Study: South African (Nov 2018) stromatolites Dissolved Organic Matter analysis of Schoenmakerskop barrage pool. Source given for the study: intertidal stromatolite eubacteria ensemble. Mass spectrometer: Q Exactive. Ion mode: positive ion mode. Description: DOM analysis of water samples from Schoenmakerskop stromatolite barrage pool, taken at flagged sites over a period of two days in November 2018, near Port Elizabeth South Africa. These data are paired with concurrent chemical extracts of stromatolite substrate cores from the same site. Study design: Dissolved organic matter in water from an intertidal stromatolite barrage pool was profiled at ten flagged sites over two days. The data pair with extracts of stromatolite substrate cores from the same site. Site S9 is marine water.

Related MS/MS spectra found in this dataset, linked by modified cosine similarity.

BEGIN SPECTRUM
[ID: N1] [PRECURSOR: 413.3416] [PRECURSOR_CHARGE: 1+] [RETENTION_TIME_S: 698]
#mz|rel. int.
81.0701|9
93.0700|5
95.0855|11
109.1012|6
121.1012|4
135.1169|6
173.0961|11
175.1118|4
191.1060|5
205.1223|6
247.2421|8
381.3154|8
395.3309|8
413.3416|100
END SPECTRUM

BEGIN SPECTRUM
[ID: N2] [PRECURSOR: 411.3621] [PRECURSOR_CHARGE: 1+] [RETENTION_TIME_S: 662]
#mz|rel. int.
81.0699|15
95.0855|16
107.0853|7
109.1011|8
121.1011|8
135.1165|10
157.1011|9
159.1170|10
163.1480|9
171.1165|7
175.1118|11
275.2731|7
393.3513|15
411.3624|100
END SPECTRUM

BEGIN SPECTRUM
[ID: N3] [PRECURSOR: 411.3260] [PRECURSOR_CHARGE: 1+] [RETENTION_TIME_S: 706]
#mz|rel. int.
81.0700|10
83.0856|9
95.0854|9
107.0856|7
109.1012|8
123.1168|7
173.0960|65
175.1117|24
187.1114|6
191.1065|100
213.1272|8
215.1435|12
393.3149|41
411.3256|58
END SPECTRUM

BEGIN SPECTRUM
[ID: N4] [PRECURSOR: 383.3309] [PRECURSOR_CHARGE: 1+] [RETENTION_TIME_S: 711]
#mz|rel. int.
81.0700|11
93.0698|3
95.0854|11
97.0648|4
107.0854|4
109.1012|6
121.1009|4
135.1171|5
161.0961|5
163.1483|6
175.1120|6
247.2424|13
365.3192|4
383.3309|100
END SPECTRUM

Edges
N1 - N4: 30.0107 (+CH2O)
N2 - N4: 28.0312 (+C2H4)
N1 - N3: 2.0156 (+H2)

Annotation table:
N4: Cholest-4,6-Dien-3-One, C27H42O, [M+H]+, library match (level 2). SMILES CC(C)CCCC(C)C1CCC2C3C=CC4=CC(=O)CCC4(C)C3CCC12C Alternative with the same formula: CC(C)CCCC(C)C1CCC2C3=CC=C4CC(=O)CCC4(C)C3CCC21C. Class: Steroids and steroid derivatives.
N1: Composition C28H45O2+; not identified further. Class: Steroids and steroid derivatives.
N2: Fragments: 393.3513 C29H45+, 175.1118 C12H15O+, 159.1170 C12H15+, 135.1165 C10H15+, 95.0855 C7H11+, 81.0699 C6H9+. Composition C29H47O+; not identified further. Class: Steroids and steroid derivatives.
N3: Composition C28H43O2+; not identified further. Class: Steroids and steroid derivatives.
